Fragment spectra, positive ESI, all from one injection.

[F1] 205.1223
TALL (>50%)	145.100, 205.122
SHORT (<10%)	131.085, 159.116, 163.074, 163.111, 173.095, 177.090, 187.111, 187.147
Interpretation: The ion is C13H17O2+. Retention time: 0.8 min.
Peak assignments: 131.085: C10H11+ loss of C3H6O2; 145.100: C11H13+ loss of C2H4O2; 159.116: C12H15+ loss of CH2O2; 163.074: C10H11O2+ loss of C3H6; 173.095: C12H13O+ loss of CH4O; 177.090: C11H13O2+ loss of C2H4; 187.111: C13H15O+ loss of H2O; 205.122: C13H17O2+ (precursor)

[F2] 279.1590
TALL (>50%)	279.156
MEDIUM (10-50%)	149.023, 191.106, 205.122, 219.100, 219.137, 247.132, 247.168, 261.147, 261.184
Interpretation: No confident match or formula. Retention time: 1.2 min.

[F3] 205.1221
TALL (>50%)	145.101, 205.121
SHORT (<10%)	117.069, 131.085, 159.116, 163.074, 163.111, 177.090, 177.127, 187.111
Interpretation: The ion is C13H17O2+. Retention time: 1.3 min.
Peak assignments: 117.069: C9H9+ loss of C4H8O2; 131.085: C10H11+ loss of C3H6O2; 145.101: C11H13+ loss of C2H4O2; 159.116: C12H15+ loss of CH2O2; 163.074: C10H11O2+ loss of C3H6; 163.111: C11H15O+ loss of C2H2O; 177.090: C11H13O2+ loss of C2H4; 177.127: C12H17O+ loss of CO; 187.111: C13H15O+ loss of H2O; 205.121: C13H17O2+ (precursor)

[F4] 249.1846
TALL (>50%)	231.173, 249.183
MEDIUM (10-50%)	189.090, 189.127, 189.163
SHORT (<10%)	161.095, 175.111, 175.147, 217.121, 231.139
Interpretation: The ion is C16H25O2+. Retention time: 1.4 min.
Peak assignments: 161.095: C11H13O+ loss of C5H12O; 175.111: C12H15O+ loss of C4H10O; 175.147: C13H19+ loss of C3H6O2; 189.127: C13H17O+ loss of C3H8O; 189.163: C14H21+ loss of C2H4O2; 231.173: C16H23O+ loss of H2O; 249.183: C16H25O2+ (precursor)

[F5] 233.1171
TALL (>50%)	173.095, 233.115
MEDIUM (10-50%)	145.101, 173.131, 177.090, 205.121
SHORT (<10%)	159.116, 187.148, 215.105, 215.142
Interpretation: The ion is C14H17O3+. Retention time: 1.5 min.
Peak assignments: 145.101: C11H13+ loss of C3H4O3; 159.116: C12H15+ loss of C2H2O3; 173.095: C12H13O+ loss of C2H4O2; 177.090: C11H13O2+ loss of C3H4O; 205.121: C13H17O2+ loss of CO; 215.105: C14H15O2+ loss of H2O; 233.115: C14H17O3+ (precursor)

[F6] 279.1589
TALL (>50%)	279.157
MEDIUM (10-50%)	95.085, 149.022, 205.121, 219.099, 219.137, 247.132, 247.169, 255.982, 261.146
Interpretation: The ion is C16H23O4+. Retention time: 1.5 min.
Peak assignments: 95.085: C7H11+; 149.022: C8H5O3+; 205.121: C13H17O2+ loss of C3H6O2; 219.137: C14H19O2+ loss of C2H4O2; 247.132: C15H19O3+ loss of CH4O; 279.157: C16H23O4+ (precursor)

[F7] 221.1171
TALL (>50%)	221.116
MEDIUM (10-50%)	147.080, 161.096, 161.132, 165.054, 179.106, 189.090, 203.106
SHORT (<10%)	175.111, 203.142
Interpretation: The ion is C13H17O3+. Retention time: 1.8 min.
Peak assignments: 147.080: C10H11O+ loss of C3H6O2; 161.096: C11H13O+ loss of C2H4O2; 165.054: C9H9O3+ loss of C4H8; 175.111: C12H15O+ loss of CH2O2; 179.106: C11H15O2+ loss of C2H2O; 189.090: C12H13O2+ loss of CH4O; 203.106: C13H15O2+ loss of H2O; 221.116: C13H17O3+ (precursor)

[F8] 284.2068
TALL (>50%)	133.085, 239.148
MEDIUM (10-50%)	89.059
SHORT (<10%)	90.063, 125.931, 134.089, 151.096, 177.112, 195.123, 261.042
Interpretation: Ion C12H30NO6+, likely [M+NH4]+ of C12H26O6; structure open. Retention time: 2.2 min.
Structure candidates for C12H26O6 [M+NH4]+, most likely first: 3,6,9,12,15-Pentaoxaheptadecan-1-ol, CCOCCOCCOCCOCCOCCO, p=52%; other, p=48%
Peak assignments: 89.059: C4H9O2+; 133.085: C6H13O3+; 151.096: C6H15O4+; 195.123: C8H19O5+ loss of C4H11NO; 239.148: C10H23O6+ loss of C2H7N

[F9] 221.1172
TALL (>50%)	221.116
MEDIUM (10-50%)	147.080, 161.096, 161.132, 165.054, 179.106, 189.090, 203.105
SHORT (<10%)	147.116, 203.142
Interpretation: The ion is C13H17O3+. Retention time: 2.4 min.
Peak assignments: 147.080: C10H11O+ loss of C3H6O2; 147.116: C11H15+ loss of C2H2O3; 161.096: C11H13O+ loss of C2H4O2; 165.054: C9H9O3+ loss of C4H8; 179.106: C11H15O2+ loss of C2H2O; 189.090: C12H13O2+ loss of CH4O; 203.105: C13H15O2+ loss of H2O; 221.116: C13H17O3+ (precursor)

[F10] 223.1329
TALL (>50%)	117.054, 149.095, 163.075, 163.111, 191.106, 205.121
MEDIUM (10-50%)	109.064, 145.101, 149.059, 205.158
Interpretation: Unassigned. Retention time: 2.4 min.

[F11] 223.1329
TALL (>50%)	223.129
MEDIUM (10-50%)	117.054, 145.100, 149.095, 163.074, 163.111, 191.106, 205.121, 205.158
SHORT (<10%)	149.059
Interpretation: Unknown. Retention time: 2.8 min.

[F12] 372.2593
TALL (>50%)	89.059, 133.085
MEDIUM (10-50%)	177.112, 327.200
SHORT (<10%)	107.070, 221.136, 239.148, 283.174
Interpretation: Ion C16H38NO8+, likely [M+NH4]+ of C16H34O8; structure open. Class: Organooxygen compounds. Retention time: 3.0 min.
Structure candidates for C16H34O8 [M+NH4]+, most likely first: CCOCCOCCOCCOCCOCCOCCOCCO, p=20%; other, p=80%
Peak assignments: 89.059: C4H9O2+; 133.085: C6H13O3+; 177.112: C8H17O4+; 239.148: C10H23O6+; 283.174: C12H27O7+ loss of C4H11NO; 327.200: C14H31O8+ loss of C2H7N

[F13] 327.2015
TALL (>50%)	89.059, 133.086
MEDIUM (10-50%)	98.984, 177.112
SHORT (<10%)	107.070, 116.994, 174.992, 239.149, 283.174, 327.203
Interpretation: The ion is C14H31O8+. Retention time: 3.0 min.
Peak assignments: 89.059: C4H9O2+; 107.070: C4H11O3+; 133.086: C6H13O3+; 177.112: C8H17O4+; 327.203: C14H31O8+ (precursor)

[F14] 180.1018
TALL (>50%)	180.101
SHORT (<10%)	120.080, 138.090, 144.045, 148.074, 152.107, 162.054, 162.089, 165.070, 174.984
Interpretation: Ion C10H14NO2+, likely [M+H]+ of C10H13NO2; structure open. Retention time: 3.1 min.
Structure candidates for C10H13NO2 [M+H]+, most likely first: fusaric acid, CCCCc1ccc(C(=O)O)nc1, p=15%; 4a-methyl-3,4,6,7-tetrahydro-1H-quinoline-2,5-dione, CC12CCC(=O)NC1=CCCC2=O, p=3%; other, p=82%
Peak assignments: 120.080: C8H10N+ loss of C2H4O2; 138.090: C8H12NO+ loss of C2H2O; 148.074: C9H10NO+ loss of CH4O; 152.107: C9H14NO+ loss of CO; 180.101: C10H14NO2+ (precursor)

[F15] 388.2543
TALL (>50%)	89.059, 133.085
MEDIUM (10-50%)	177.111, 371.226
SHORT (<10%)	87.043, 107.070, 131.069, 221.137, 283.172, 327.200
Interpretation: [M+NH4]+ of C16H34O9: Octaethylene glycol, OCCOCCOCCOCCOCCOCCOCCOCCO. Retention time: 3.2 min.
Structure candidates for C16H34O9 [M+NH4]+, most likely first: Octaethylene glycol, OCCOCCOCCOCCOCCOCCOCCOCCO, p=90%; other, p=10%
Peak assignments: 89.059: C4H9O2+ (*CCOCCO); 107.070: C4H11O3+ (*OCCOCCO); 133.085: C6H13O3+ (*CCOCCOCCO); 177.111: C8H17O4+ (*CCOCCOCCOCCO); 371.226: C16H35O9+ loss of NH3

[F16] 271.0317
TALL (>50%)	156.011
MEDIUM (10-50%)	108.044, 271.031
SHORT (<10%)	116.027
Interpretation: [M+H]+ of C9H10N4O2S2: sulfamethizole, Cc1nnc(NS(=O)(=O)c2ccc(N)cc2)s1. Class: Benzene and substituted derivatives. Retention time: 3.8 min.
Structure candidates for C9H10N4O2S2 [M+H]+, most likely first: sulfamethizole, Cc1nnc(NS(=O)(=O)c2ccc(N)cc2)s1, p=93%; other, p=7%
Peak assignments: 108.044: C6H6NO+; 156.011: C6H6NO2S+ (*S(=O)(=O)c1ccc(N)cc1); 271.031: C9H11N4O2S2+ (precursor)

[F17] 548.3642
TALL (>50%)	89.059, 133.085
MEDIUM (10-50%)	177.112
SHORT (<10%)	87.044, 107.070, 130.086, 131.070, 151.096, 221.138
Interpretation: Ion C24H54NO12+, likely [M+NH4]+ of C24H50O12; structure open. Retention time: 3.9 min.
Structure candidates for C24H50O12 [M+NH4]+, most likely first: CCOCCOCCOCCOCCOCCOCCOCCOCCOCCOCCOCCO (in silico), p=13%; other, p=87%
Peak assignments: 87.044: C4H7O2+; 89.059: C4H9O2+; 107.070: C4H11O3+; 131.070: C6H11O3+; 133.085: C6H13O3+; 177.112: C8H17O4+

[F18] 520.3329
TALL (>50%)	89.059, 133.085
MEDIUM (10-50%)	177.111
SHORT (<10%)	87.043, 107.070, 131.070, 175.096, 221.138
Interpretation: [M+NH4]+ of undecaethylene glycol (C22H46O12); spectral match. C(COCCO)OCCOCCOCCOCCOCCOCCOCCOCCOCCO. Retention time: 3.9 min.
Peak assignments: 87.043: C4H7O2+; 89.059: C4H9O2+ (*CCOCCO); 131.070: C6H11O3+; 133.085: C6H13O3+ (*CCOCCOCCO); 175.096: C8H15O4+; 177.111: C8H17O4+ (*CCOCCOCCOCCO); 221.138: C10H21O5+ (*CCOCCOCCOCCOCCO)

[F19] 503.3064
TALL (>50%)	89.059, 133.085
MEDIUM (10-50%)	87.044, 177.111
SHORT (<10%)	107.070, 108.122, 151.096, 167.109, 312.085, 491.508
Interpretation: C22H46O12, [M+H]+: undecaethylene glycol or an isomer (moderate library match). OCCOCCOCCOCCOCCOCCOCCOCCOCCOCCOCCO. Retention time: 3.9 min.
Peak assignments: 87.044: C4H7O2+; 89.059: C4H9O2+; 107.070: C4H11O3+; 133.085: C6H13O3+; 177.111: C8H17O4+

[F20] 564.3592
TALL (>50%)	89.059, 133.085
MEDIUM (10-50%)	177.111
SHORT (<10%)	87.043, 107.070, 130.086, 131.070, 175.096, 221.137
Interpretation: Level 3: C24H50O13 | [M+NH4]+ | dodecaethylene glycol or isomer | OCCOCCOCCOCCOCCOCCOCCOCCOCCOCCOCCOCCO. Retention time: 4.0 min.
Peak assignments: 87.043: C4H7O2+; 89.059: C4H9O2+; 131.070: C6H11O3+; 133.085: C6H13O3+; 175.096: C8H15O4+; 177.111: C8H17O4+; 221.137: C10H21O5+

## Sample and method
MS platform: LTQ Orbitrap Elite
Run type: pooled QC
Title: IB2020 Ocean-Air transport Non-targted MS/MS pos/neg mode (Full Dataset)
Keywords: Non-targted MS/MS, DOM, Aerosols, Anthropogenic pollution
